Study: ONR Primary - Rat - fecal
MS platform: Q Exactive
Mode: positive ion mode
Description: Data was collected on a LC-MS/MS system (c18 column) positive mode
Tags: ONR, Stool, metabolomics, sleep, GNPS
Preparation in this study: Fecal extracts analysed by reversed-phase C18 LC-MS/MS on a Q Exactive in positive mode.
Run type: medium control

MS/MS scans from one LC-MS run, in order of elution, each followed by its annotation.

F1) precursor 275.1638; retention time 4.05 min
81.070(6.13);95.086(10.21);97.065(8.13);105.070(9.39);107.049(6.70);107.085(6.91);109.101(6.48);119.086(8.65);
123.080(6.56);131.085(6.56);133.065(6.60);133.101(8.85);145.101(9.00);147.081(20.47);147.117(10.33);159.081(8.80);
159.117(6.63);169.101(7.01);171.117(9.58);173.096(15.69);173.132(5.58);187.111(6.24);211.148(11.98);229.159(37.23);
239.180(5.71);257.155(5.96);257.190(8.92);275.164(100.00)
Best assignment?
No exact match. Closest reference: 7-hydroxy-1,4a-dimethyl-9-oxo-7-propan-2-yl-2,3,4,4b,5,6,10,10a-octahydrophenanthrene-1-carboxylic acid, CC(C)C1(O)C=C2C(=O)CC3C(C)(C(=O)O)CCCC3(C)C2CC1 ([M+H-H2O]+ 317.2111), shifted by -42.0470 (-C3H6). (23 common, 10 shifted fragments) Ion formula C17H23O3+. The scaffold is a hypothesis.
Annotated peaks: m/z 81.070 C6H9+; m/z 105.070 C8H9+; m/z 107.049 C7H7O+; m/z 107.085 C8H11+; m/z 109.101 C8H13+; m/z 119.086 C9H11+; m/z 131.085 C10H11+; m/z 133.065 C9H9O+; m/z 133.101 C10H13+; m/z 145.101 C11H13+; m/z 147.081 C10H11O+; m/z 147.117 C11H15+; m/z 159.081 C11H11O+; m/z 159.117 C12H15+; m/z 169.101 C13H13+; m/z 171.117 C13H15+; m/z 173.096 C12H13O+; m/z 173.132 C13H17+; m/z 187.111 C13H15O+; m/z 211.148 C16H19+; m/z 229.159 C16H21O+; m/z 275.164 C17H23O3+ (precursor)

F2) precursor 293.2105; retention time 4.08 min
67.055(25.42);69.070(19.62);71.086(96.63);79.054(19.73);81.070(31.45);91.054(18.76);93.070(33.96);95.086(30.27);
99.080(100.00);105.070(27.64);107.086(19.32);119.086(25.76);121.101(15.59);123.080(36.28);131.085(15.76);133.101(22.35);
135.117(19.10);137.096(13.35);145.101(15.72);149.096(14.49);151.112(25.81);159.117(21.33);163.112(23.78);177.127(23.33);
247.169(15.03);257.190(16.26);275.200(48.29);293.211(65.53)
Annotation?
Composition C18H29O3+; not identified further. (p = 1.00).
Annotated peaks: m/z 67.055 C5H7+; m/z 69.070 C5H9+; m/z 71.086 C5H11+; m/z 79.054 C6H7+; m/z 81.070 C6H9+; m/z 91.054 C7H7+; m/z 93.070 C7H9+; m/z 95.086 C7H11+; m/z 99.080 C6H11O+; m/z 105.070 C8H9+; m/z 107.086 C8H11+; m/z 119.086 C9H11+; m/z 121.101 C9H13+; m/z 123.080 C8H11O+; m/z 131.085 C10H11+; m/z 133.101 C10H13+; m/z 135.117 C10H15+; m/z 137.096 C9H13O+; m/z 145.101 C11H13+; m/z 149.096 C10H13O+; m/z 151.112 C10H15O+; m/z 159.117 C12H15+; m/z 163.112 C11H15O+; m/z 177.127 C12H17O+; m/z 247.169 C16H23O2+; m/z 257.190 C18H25O+; m/z 275.200 C18H27O2+; m/z 293.211 C18H29O3+ (precursor)

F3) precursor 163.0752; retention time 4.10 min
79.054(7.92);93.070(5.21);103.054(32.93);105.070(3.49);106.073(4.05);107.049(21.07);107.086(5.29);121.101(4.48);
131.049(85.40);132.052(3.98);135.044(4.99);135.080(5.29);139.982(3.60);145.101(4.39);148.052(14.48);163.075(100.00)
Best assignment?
Composition C10H11O2+; not identified further. (p = 1.00).
Annotated peaks: m/z 79.054 C6H7+; m/z 93.070 C7H9+; m/z 103.054 C8H7+; m/z 105.070 C8H9+; m/z 107.049 C7H7O+; m/z 107.086 C8H11+; m/z 131.049 C9H7O+; m/z 135.044 C8H7O2+; m/z 135.080 C9H11O+; m/z 148.052 C9H8O2+•; m/z 163.075 C10H11O2+ (precursor)

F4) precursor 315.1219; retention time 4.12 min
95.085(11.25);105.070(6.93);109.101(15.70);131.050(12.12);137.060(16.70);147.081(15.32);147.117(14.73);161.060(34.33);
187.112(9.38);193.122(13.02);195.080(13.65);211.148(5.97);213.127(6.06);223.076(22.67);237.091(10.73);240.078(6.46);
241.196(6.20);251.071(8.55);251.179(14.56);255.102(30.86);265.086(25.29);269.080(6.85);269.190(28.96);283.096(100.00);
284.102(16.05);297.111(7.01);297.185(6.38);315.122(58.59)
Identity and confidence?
Composition C18H19O5+; not identified further. (p = 1.00).
Annotated peaks: m/z 95.085 C7H11+; m/z 105.070 C8H9+; m/z 109.101 C8H13+; m/z 131.050 C9H7O+; m/z 137.060 C8H9O2+; m/z 147.081 C10H11O+; m/z 147.117 C11H15+; m/z 161.060 C10H9O2+; m/z 187.112 C13H15O+; m/z 195.080 C14H11O+; m/z 213.127 C15H17O+; m/z 223.076 C15H11O2+; m/z 237.091 C16H13O2+; m/z 251.071 C16H11O3+; m/z 255.102 C16H15O3+; m/z 265.086 C17H13O3+; m/z 269.080 C16H13O4+; m/z 283.096 C17H15O4+; m/z 297.111 C18H17O4+; m/z 315.122 C18H19O5+ (precursor)

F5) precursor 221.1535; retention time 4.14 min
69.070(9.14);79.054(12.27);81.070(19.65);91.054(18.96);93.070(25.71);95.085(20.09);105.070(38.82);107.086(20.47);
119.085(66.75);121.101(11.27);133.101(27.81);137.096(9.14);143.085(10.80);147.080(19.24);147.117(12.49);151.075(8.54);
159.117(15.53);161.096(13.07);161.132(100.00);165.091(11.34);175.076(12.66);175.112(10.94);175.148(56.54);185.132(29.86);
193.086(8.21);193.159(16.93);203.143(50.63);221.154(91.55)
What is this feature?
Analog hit: Walleminone | C=C1CC(O)C(O)C(C)C(=O)CC2C1CC2(C)C | [M+H-H2O]+ | delta -14.0157 | -CH2. (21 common, 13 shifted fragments) Ion formula C14H21O2+. Treat the relationship as a lead only.
Annotated peaks: m/z 69.070 C5H9+; m/z 79.054 C6H7+; m/z 81.070 C6H9+; m/z 91.054 C7H7+; m/z 93.070 C7H9+; m/z 95.085 C7H11+; m/z 105.070 C8H9+; m/z 107.086 C8H11+; m/z 119.085 C9H11+; m/z 121.101 C9H13+; m/z 133.101 C10H13+; m/z 137.096 C9H13O+; m/z 143.085 C11H11+; m/z 147.080 C10H11O+; m/z 147.117 C11H15+; m/z 151.075 C9H11O2+; m/z 159.117 C12H15+; m/z 161.096 C11H13O+; m/z 161.132 C12H17+; m/z 165.091 C10H13O2+; m/z 175.112 C12H15O+; m/z 175.148 C13H19+; m/z 185.132 C14H17+; m/z 203.143 C14H19O+; m/z 221.154 C14H21O2+ (precursor)

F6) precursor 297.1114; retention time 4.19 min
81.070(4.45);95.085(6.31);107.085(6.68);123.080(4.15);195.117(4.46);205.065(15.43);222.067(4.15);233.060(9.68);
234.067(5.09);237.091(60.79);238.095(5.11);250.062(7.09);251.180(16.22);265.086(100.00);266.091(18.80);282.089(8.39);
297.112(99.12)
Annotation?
Composition C18H17O4+; not identified further. (p = 1.00).
Annotated peaks: m/z 81.070 C6H9+; m/z 95.085 C7H11+; m/z 107.085 C8H11+; m/z 123.080 C8H11O+; m/z 195.117 C15H15+; m/z 205.065 C15H9O+; m/z 233.060 C16H9O2+; m/z 237.091 C16H13O2+; m/z 265.086 C17H13O3+; m/z 297.112 C18H17O4+ (precursor)

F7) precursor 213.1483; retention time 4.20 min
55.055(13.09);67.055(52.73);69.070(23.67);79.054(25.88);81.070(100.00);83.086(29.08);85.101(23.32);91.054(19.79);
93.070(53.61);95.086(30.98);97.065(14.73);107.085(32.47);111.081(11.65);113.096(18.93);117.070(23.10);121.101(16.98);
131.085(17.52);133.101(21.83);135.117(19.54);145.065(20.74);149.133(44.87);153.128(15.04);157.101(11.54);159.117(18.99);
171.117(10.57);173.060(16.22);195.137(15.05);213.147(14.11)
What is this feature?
Composition C12H21O3+; not identified further. (p = 1.00).
Annotated peaks: m/z 55.055 C4H7+; m/z 67.055 C5H7+; m/z 69.070 C5H9+; m/z 79.054 C6H7+; m/z 81.070 C6H9+; m/z 83.086 C6H11+; m/z 85.101 C6H13+; m/z 91.054 C7H7+; m/z 93.070 C7H9+; m/z 95.086 C7H11+; m/z 97.065 C6H9O+; m/z 107.085 C8H11+; m/z 111.081 C7H11O+; m/z 113.096 C7H13O+; m/z 117.070 C9H9+; m/z 121.101 C9H13+; m/z 131.085 C10H11+; m/z 133.101 C10H13+; m/z 135.117 C10H15+; m/z 149.133 C11H17+; m/z 153.128 C10H17O+; m/z 159.117 C12H15+; m/z 195.137 C12H19O2+; m/z 213.147 C12H21O3+ (precursor)

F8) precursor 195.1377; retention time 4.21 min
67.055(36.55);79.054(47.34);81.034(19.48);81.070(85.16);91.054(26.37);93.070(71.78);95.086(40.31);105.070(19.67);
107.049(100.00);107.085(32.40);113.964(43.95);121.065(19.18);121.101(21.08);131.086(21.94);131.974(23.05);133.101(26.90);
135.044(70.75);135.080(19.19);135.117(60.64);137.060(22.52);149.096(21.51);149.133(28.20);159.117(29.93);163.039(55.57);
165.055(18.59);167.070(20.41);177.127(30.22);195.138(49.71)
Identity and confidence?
Composition C12H19O2+; not identified further. (p = 1.00) Possibly an in-source product of F7.
Annotated peaks: m/z 67.055 C5H7+; m/z 79.054 C6H7+; m/z 81.034 C5H5O+; m/z 81.070 C6H9+; m/z 91.054 C7H7+; m/z 93.070 C7H9+; m/z 95.086 C7H11+; m/z 105.070 C8H9+; m/z 107.049 C7H7O+; m/z 107.085 C8H11+; m/z 121.065 C8H9O+; m/z 121.101 C9H13+; m/z 131.086 C10H11+; m/z 133.101 C10H13+; m/z 135.080 C9H11O+; m/z 135.117 C10H15+; m/z 137.060 C8H9O2+; m/z 149.096 C10H13O+; m/z 149.133 C11H17+; m/z 159.117 C12H15+; m/z 177.127 C12H17O+; m/z 195.138 C12H19O2+ (precursor)

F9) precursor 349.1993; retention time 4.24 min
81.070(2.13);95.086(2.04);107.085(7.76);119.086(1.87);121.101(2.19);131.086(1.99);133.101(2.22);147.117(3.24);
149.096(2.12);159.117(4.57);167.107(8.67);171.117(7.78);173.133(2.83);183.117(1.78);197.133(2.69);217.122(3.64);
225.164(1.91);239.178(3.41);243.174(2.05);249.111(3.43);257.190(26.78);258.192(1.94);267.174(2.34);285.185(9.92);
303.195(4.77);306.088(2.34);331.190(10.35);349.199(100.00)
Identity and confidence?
C20H29O5+; most likely C20H28O5 as [M+H]+. No structure assigned. (p = 0.90).
Ranked candidates for C20H28O5 [M+H]+: 0.06 Gibberellin A53, C=C1CC23CC1(O)CCC2C1(C)CCCC(C)(C(=O)O)C1C3C(=O)O; 0.05 Gibberellin A112, C=C1CC23CC1C(O)CC2C1(C)CCCC(C)(C(=O)O)C1C3C(=O)O; 0.04 Gibberellin A14, C=C1CC23CC1CCC2C1(C)CCC(O)C(C)(C(=O)O)C1C3C(=O)O; 0.85 something else
Annotated peaks: m/z 81.070 C6H9+; m/z 95.086 C7H11+; m/z 107.085 C8H11+; m/z 119.086 C9H11+; m/z 121.101 C9H13+; m/z 131.086 C10H11+; m/z 133.101 C10H13+; m/z 147.117 C11H15+; m/z 149.096 C10H13O+; m/z 159.117 C12H15+; m/z 167.107 C10H15O2+; m/z 171.117 C13H15+; m/z 173.133 C13H17+; m/z 183.117 C14H15+; m/z 197.133 C15H17+; m/z 217.122 C14H17O2+; m/z 225.164 C17H21+; m/z 243.174 C17H23O+; m/z 257.190 C18H25O+; m/z 267.174 C19H23O+; m/z 285.185 C19H25O2+; m/z 303.195 C19H27O3+; m/z 331.190 C20H27O4+; m/z 349.199 C20H29O5+ (precursor)

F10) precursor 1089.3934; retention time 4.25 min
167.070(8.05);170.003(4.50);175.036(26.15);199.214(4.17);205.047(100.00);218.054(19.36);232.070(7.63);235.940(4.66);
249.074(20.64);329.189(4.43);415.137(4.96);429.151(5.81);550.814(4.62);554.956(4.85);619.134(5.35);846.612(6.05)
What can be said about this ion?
No annotation.

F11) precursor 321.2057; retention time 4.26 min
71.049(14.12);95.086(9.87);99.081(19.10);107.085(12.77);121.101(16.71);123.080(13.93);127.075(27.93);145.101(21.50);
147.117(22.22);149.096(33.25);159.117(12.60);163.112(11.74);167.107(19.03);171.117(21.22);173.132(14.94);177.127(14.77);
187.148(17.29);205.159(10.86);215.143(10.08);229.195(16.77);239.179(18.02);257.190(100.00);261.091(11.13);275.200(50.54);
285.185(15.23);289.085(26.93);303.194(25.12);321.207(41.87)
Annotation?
C19H29O4+; most likely C19H28O4 as [M+H]+. No structure assigned. (p = 0.70).
Annotated peaks: m/z 71.049 C4H7O+; m/z 95.086 C7H11+; m/z 99.081 C6H11O+; m/z 107.085 C8H11+; m/z 121.101 C9H13+; m/z 123.080 C8H11O+; m/z 127.075 C7H11O2+; m/z 145.101 C11H13+; m/z 147.117 C11H15+; m/z 149.096 C10H13O+; m/z 159.117 C12H15+; m/z 163.112 C11H15O+; m/z 167.107 C10H15O2+; m/z 171.117 C13H15+; m/z 173.132 C13H17+; m/z 177.127 C12H17O+; m/z 187.148 C14H19+; m/z 205.159 C14H21O+; m/z 215.143 C15H19O+; m/z 229.195 C17H25+; m/z 239.179 C18H23+; m/z 257.190 C18H25O+; m/z 275.200 C18H27O2+; m/z 285.185 C19H25O2+; m/z 303.194 C19H27O3+; m/z 321.207 C19H29O4+ (precursor)

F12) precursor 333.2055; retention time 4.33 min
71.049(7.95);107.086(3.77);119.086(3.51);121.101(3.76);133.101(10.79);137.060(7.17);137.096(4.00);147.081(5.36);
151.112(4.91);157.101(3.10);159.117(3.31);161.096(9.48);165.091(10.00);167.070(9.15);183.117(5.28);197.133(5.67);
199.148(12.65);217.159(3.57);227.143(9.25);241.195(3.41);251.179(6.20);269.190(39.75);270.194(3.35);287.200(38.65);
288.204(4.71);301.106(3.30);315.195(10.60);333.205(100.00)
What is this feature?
Composition C20H29O4+; not identified further. (p = 1.00).
Annotated peaks: m/z 71.049 C4H7O+; m/z 107.086 C8H11+; m/z 119.086 C9H11+; m/z 121.101 C9H13+; m/z 133.101 C10H13+; m/z 137.060 C8H9O2+; m/z 137.096 C9H13O+; m/z 147.081 C10H11O+; m/z 151.112 C10H15O+; m/z 157.101 C12H13+; m/z 159.117 C12H15+; m/z 161.096 C11H13O+; m/z 165.091 C10H13O2+; m/z 167.070 C9H11O3+; m/z 183.117 C14H15+; m/z 197.133 C15H17+; m/z 199.148 C15H19+; m/z 217.159 C15H21O+; m/z 227.143 C16H19O+; m/z 241.195 C18H25+; m/z 251.179 C19H23+; m/z 269.190 C19H25O+; m/z 287.200 C19H27O2+; m/z 315.195 C20H27O3+; m/z 333.205 C20H29O4+ (precursor)

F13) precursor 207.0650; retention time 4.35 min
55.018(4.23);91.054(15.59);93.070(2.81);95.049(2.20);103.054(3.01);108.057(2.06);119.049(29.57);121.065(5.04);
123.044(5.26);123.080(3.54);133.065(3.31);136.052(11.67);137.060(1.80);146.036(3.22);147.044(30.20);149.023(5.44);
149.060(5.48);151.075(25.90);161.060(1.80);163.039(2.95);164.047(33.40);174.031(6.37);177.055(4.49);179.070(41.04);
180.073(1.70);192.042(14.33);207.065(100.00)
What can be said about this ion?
Composition C11H11O4+; not identified further. (p = 1.00).
Annotated peaks: m/z 55.018 C3H3O+; m/z 91.054 C7H7+; m/z 93.070 C7H9+; m/z 95.049 C6H7O+; m/z 103.054 C8H7+; m/z 119.049 C8H7O+; m/z 121.065 C8H9O+; m/z 123.044 C7H7O2+; m/z 123.080 C8H11O+; m/z 133.065 C9H9O+; m/z 136.052 C8H8O2+•; m/z 137.060 C8H9O2+; m/z 147.044 C9H7O2+; m/z 149.023 C8H5O3+; m/z 149.060 C9H9O2+; m/z 151.075 C9H11O2+; m/z 161.060 C10H9O2+; m/z 163.039 C9H7O3+; m/z 164.047 C9H8O3+•; m/z 174.031 C10H6O3+•; m/z 177.055 C10H9O3+; m/z 179.070 C10H11O3+; m/z 192.042 C10H8O4+•; m/z 207.065 C11H11O4+ (precursor)

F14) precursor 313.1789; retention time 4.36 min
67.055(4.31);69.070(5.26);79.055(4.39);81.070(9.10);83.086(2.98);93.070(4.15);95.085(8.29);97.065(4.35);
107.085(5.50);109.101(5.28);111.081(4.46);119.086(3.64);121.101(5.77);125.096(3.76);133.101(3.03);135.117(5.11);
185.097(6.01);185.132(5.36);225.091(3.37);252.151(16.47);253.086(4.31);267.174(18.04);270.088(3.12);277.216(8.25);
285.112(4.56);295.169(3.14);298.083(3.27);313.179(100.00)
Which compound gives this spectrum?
Composition C20H25O3+; not identified further. (p = 1.00).
Annotated peaks: m/z 67.055 C5H7+; m/z 69.070 C5H9+; m/z 79.055 C6H7+; m/z 81.070 C6H9+; m/z 83.086 C6H11+; m/z 93.070 C7H9+; m/z 95.085 C7H11+; m/z 97.065 C6H9O+; m/z 107.085 C8H11+; m/z 109.101 C8H13+; m/z 111.081 C7H11O+; m/z 119.086 C9H11+; m/z 121.101 C9H13+; m/z 125.096 C8H13O+; m/z 133.101 C10H13+; m/z 135.117 C10H15+; m/z 185.097 C13H13O+; m/z 185.132 C14H17+; m/z 225.091 C15H13O2+; m/z 252.151 C18H20O+•; m/z 267.174 C19H23O+; m/z 295.169 C20H23O2+; m/z 313.179 C20H25O3+ (precursor)

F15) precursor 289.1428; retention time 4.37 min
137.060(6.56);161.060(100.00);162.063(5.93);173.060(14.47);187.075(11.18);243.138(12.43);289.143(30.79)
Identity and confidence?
Composition C17H21O4+; not identified further. (p = 1.00).
Annotated peaks: m/z 137.060 C8H9O2+; m/z 161.060 C10H9O2+; m/z 173.060 C11H9O2+; m/z 187.075 C12H11O2+; m/z 243.138 C16H19O2+; m/z 289.143 C17H21O4+ (precursor)

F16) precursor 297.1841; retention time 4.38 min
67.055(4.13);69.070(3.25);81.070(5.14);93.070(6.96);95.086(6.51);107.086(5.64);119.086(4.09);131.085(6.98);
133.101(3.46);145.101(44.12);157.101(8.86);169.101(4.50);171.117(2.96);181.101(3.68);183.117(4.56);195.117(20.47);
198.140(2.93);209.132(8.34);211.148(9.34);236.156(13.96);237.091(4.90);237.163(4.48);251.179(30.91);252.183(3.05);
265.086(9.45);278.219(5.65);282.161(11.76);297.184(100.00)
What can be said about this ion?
Composition C20H25O2+; not identified further. (p = 1.00).
Annotated peaks: m/z 67.055 C5H7+; m/z 69.070 C5H9+; m/z 81.070 C6H9+; m/z 93.070 C7H9+; m/z 95.086 C7H11+; m/z 107.086 C8H11+; m/z 119.086 C9H11+; m/z 131.085 C10H11+; m/z 133.101 C10H13+; m/z 145.101 C11H13+; m/z 157.101 C12H13+; m/z 169.101 C13H13+; m/z 171.117 C13H15+; m/z 181.101 C14H13+; m/z 183.117 C14H15+; m/z 195.117 C15H15+; m/z 209.132 C16H17+; m/z 211.148 C16H19+; m/z 236.156 C18H20+•; m/z 237.163 C18H21+; m/z 251.179 C19H23+; m/z 282.161 C19H22O2+•; m/z 297.184 C20H25O2+ (precursor)

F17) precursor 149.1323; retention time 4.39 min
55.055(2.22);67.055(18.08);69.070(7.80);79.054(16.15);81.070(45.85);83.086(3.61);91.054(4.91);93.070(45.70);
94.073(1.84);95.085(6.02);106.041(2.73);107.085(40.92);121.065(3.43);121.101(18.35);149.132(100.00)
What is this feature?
Composition C11H17+; not identified further. (p = 1.00).
Annotated peaks: m/z 55.055 C4H7+; m/z 67.055 C5H7+; m/z 69.070 C5H9+; m/z 79.054 C6H7+; m/z 81.070 C6H9+; m/z 83.086 C6H11+; m/z 91.054 C7H7+; m/z 93.070 C7H9+; m/z 95.085 C7H11+; m/z 107.085 C8H11+; m/z 121.101 C9H13+; m/z 149.132 C11H17+ (precursor)

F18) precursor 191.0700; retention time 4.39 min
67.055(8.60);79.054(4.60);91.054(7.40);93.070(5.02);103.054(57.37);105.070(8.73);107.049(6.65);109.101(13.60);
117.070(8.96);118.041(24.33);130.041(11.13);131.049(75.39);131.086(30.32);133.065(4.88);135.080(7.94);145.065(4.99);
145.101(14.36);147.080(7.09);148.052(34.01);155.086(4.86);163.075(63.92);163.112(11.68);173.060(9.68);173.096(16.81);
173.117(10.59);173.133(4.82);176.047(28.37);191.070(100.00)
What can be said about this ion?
Composition C11H11O3+; not identified further. (p = 1.00).
Annotated peaks: m/z 67.055 C5H7+; m/z 79.054 C6H7+; m/z 91.054 C7H7+; m/z 93.070 C7H9+; m/z 103.054 C8H7+; m/z 105.070 C8H9+; m/z 107.049 C7H7O+; m/z 117.070 C9H9+; m/z 118.041 C8H6O+•; m/z 130.041 C9H6O+•; m/z 131.049 C9H7O+; m/z 133.065 C9H9O+; m/z 135.080 C9H11O+; m/z 145.065 C10H9O+; m/z 147.080 C10H11O+; m/z 148.052 C9H8O2+•; m/z 163.075 C10H11O2+; m/z 173.060 C11H9O2+; m/z 176.047 C10H8O3+•; m/z 191.070 C11H11O3+ (precursor)

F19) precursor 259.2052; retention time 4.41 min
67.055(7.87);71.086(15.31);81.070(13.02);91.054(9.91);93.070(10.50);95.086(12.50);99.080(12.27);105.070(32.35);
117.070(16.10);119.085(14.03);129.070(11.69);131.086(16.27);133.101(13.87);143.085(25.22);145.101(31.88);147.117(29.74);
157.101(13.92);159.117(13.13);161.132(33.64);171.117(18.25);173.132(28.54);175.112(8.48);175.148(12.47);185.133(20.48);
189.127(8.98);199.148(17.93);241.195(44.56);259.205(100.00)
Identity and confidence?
Composition C18H27O+; not identified further. (p = 1.00).
Annotated peaks: m/z 67.055 C5H7+; m/z 71.086 C5H11+; m/z 81.070 C6H9+; m/z 91.054 C7H7+; m/z 93.070 C7H9+; m/z 95.086 C7H11+; m/z 99.080 C6H11O+; m/z 105.070 C8H9+; m/z 117.070 C9H9+; m/z 119.085 C9H11+; m/z 129.070 C10H9+; m/z 131.086 C10H11+; m/z 133.101 C10H13+; m/z 143.085 C11H11+; m/z 145.101 C11H13+; m/z 147.117 C11H15+; m/z 157.101 C12H13+; m/z 159.117 C12H15+; m/z 161.132 C12H17+; m/z 171.117 C13H15+; m/z 173.132 C13H17+; m/z 175.112 C12H15O+; m/z 175.148 C13H19+; m/z 185.133 C14H17+; m/z 189.127 C13H17O+; m/z 199.148 C15H19+; m/z 241.195 C18H25+; m/z 259.205 C18H27O+ (precursor)

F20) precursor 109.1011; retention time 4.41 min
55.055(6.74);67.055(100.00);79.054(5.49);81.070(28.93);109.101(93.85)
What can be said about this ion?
Composition C8H13+; not identified further. (p = 1.00).
Annotated peaks: m/z 55.055 C4H7+; m/z 67.055 C5H7+; m/z 79.054 C6H7+; m/z 81.070 C6H9+; m/z 109.101 C8H13+ (precursor)

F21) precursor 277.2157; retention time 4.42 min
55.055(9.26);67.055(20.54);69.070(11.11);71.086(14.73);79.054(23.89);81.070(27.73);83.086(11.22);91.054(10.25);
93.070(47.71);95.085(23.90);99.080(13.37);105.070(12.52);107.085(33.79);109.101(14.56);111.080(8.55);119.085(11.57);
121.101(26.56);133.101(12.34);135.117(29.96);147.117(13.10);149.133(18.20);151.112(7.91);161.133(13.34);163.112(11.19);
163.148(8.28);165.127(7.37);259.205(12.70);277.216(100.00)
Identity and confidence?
Composition C18H29O2+; not identified further. (p = 1.00).
Annotated peaks: m/z 55.055 C4H7+; m/z 67.055 C5H7+; m/z 69.070 C5H9+; m/z 71.086 C5H11+; m/z 79.054 C6H7+; m/z 81.070 C6H9+; m/z 83.086 C6H11+; m/z 91.054 C7H7+; m/z 93.070 C7H9+; m/z 95.085 C7H11+; m/z 99.080 C6H11O+; m/z 105.070 C8H9+; m/z 107.085 C8H11+; m/z 109.101 C8H13+; m/z 111.080 C7H11O+; m/z 119.085 C9H11+; m/z 121.101 C9H13+; m/z 133.101 C10H13+; m/z 135.117 C10H15+; m/z 147.117 C11H15+; m/z 149.133 C11H17+; m/z 151.112 C10H15O+; m/z 161.133 C12H17+; m/z 163.112 C11H15O+; m/z 163.148 C12H19+; m/z 165.127 C11H17O+; m/z 259.205 C18H27O+; m/z 277.216 C18H29O2+ (precursor)

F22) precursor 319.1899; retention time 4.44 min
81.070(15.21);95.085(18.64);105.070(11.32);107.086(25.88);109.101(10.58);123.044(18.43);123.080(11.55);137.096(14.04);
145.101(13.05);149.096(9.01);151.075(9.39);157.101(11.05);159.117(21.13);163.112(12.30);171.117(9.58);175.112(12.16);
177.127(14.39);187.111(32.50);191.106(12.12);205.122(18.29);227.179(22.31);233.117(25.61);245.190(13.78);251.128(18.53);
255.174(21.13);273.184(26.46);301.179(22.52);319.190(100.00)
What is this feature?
Composition C19H27O4+; not identified further. (p = 1.00).
Annotated peaks: m/z 81.070 C6H9+; m/z 95.085 C7H11+; m/z 105.070 C8H9+; m/z 107.086 C8H11+; m/z 109.101 C8H13+; m/z 123.044 C7H7O2+; m/z 123.080 C8H11O+; m/z 137.096 C9H13O+; m/z 145.101 C11H13+; m/z 149.096 C10H13O+; m/z 151.075 C9H11O2+; m/z 157.101 C12H13+; m/z 159.117 C12H15+; m/z 163.112 C11H15O+; m/z 171.117 C13H15+; m/z 175.112 C12H15O+; m/z 177.127 C12H17O+; m/z 187.111 C13H15O+; m/z 191.106 C12H15O2+; m/z 205.122 C13H17O2+; m/z 227.179 C17H23+; m/z 233.117 C14H17O3+; m/z 245.190 C17H25O+; m/z 251.128 C14H19O4+; m/z 255.174 C18H23O+; m/z 273.184 C18H25O2+; m/z 301.179 C19H25O3+; m/z 319.190 C19H27O4+ (precursor)
